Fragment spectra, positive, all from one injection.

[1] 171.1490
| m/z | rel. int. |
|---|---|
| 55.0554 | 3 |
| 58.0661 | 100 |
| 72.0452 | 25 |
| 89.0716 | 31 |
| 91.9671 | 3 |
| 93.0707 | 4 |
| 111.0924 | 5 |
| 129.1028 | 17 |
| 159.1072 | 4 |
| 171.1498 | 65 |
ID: Composition C9H19N2O+; not identified further. Confidence 1.00. tR 901 s.

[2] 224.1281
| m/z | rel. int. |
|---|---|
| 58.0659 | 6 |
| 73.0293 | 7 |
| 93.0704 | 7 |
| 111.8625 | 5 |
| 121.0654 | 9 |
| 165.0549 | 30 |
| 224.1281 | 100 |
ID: Composition C12H18NO3+; not identified further. Confidence 1.00. tR 875 s.

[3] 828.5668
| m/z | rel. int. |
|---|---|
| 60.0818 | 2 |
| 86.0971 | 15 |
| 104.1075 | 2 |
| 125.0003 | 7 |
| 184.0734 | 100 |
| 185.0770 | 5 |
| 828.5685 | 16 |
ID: No confident match or formula. tR 909 s.

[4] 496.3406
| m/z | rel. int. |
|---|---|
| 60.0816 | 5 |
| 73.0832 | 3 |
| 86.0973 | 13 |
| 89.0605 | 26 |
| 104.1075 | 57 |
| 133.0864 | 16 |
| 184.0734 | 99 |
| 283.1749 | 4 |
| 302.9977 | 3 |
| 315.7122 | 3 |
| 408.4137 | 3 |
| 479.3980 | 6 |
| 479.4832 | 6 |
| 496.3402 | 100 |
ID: [M+H]+ of LPC 16:0, C24H50NO7P (rule-based lipid annotation). Branching and the place of the chain on the backbone are not determined. tR 901 s.

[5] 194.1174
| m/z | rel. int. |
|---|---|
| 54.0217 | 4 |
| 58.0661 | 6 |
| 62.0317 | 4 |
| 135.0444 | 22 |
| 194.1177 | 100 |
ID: Likely formula C11H15NO2 ([M+H]+, ion C11H16NO2+). Confidence 0.90. tR 892 s.
Candidates for C11H15NO2 [M+H]+, with the chance of each: 1,3-Benzodioxolylbutanamine, CCC(N)Cc1ccc2c(c1)OCO2, p=0.11; CNC(C)Cc1cccc(C(=O)O)c1 (in silico), p=0.07; none of these, p=0.82

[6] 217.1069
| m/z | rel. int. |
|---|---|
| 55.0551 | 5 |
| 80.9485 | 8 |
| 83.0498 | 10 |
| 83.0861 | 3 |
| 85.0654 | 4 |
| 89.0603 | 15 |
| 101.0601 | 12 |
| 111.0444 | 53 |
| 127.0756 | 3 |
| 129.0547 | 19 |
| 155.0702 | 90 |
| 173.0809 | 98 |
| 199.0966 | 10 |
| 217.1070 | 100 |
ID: Composition C10H17O5+; not identified further. Confidence 0.99. tR 885 s.

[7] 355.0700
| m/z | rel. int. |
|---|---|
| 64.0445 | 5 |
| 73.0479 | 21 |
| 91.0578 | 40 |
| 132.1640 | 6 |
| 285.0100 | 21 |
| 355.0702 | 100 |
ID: No annotation. tR 913 s.

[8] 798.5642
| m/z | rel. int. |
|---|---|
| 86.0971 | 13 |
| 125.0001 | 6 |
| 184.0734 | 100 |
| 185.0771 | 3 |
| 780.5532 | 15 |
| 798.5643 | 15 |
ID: [M+H]+ of PC 36:4;O, C44H80NO9P. Confidence 0.96. tR 907 s.

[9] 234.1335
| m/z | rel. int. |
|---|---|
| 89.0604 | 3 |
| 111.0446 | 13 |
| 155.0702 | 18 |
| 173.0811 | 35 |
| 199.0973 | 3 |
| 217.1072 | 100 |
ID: Composition C10H20NO5+; not identified further. Confidence 1.00. tR 902 s.

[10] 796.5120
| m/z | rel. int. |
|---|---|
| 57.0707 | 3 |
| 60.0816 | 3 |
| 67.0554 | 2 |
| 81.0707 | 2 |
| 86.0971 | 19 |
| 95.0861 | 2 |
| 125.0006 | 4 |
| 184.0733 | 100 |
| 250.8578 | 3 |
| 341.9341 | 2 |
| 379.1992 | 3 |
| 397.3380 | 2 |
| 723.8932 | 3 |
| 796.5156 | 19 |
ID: Unassigned. tR 912 s.

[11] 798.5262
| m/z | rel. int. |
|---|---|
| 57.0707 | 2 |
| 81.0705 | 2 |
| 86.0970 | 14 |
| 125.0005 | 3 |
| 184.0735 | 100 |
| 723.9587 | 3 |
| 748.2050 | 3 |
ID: No annotation. tR 900 s.

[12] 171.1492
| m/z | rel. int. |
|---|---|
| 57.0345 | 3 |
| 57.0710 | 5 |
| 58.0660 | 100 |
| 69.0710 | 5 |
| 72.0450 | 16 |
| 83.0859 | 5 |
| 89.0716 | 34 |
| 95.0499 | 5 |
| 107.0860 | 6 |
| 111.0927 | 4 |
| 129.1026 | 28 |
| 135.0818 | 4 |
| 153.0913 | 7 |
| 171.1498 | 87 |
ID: Composition C9H19N2O+; not identified further. Confidence 1.00. tR 889 s.

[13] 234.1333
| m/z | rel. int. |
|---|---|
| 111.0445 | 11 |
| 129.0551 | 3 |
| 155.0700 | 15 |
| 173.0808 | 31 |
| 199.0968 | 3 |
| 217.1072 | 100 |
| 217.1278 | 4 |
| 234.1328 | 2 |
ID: Composition C10H20NO5+; not identified further. Confidence 1.00. tR 881 s.

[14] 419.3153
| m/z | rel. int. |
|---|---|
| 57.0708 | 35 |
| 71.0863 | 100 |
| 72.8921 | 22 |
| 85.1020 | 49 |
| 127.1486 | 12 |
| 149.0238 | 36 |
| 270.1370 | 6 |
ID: Formula only (level 4): C26H42O4, [M+H]+. tR 903 s.

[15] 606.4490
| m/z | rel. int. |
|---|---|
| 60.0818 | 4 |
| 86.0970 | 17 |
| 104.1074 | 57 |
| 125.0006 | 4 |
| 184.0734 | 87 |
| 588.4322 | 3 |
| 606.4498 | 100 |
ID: Lipid: LPC 24:1 (C32H64NO7P, [M+H]+). tR 912 s.

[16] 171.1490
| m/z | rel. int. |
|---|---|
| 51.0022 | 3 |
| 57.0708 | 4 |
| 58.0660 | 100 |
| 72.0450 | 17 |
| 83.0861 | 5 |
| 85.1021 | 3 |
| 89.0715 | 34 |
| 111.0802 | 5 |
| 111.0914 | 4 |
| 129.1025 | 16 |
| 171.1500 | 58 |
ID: Composition C9H19N2O+; not identified further. Confidence 1.00. tR 878 s.

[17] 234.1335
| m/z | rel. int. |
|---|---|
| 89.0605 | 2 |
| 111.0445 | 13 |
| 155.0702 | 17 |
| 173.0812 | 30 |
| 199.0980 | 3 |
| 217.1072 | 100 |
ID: Composition C10H20NO5+; not identified further. Confidence 1.00. tR 892 s.

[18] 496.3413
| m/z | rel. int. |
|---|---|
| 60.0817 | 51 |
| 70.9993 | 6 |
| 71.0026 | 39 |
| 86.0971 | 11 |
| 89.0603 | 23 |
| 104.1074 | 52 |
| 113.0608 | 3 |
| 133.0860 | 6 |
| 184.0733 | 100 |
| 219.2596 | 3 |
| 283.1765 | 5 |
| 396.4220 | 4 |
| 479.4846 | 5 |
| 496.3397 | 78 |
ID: Level 3: LPC 16:0 | C24H50NO7P | [M+H]+. tR 890 s.

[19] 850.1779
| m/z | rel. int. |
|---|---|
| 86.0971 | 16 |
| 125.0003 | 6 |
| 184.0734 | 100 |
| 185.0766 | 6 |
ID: Unassigned. tR 893 s.

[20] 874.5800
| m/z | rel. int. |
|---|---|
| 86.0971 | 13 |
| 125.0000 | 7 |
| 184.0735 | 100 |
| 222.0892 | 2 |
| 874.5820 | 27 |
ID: Not annotated. tR 904 s.

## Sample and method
Source: Mus musculus
Instrument: Q Exactive
Material: whole brain
Genotype: wild type
Extract: chloroform lipid extract, 3x diluted
Method: reverse phase LC, Q Exactive, positive mode
Project: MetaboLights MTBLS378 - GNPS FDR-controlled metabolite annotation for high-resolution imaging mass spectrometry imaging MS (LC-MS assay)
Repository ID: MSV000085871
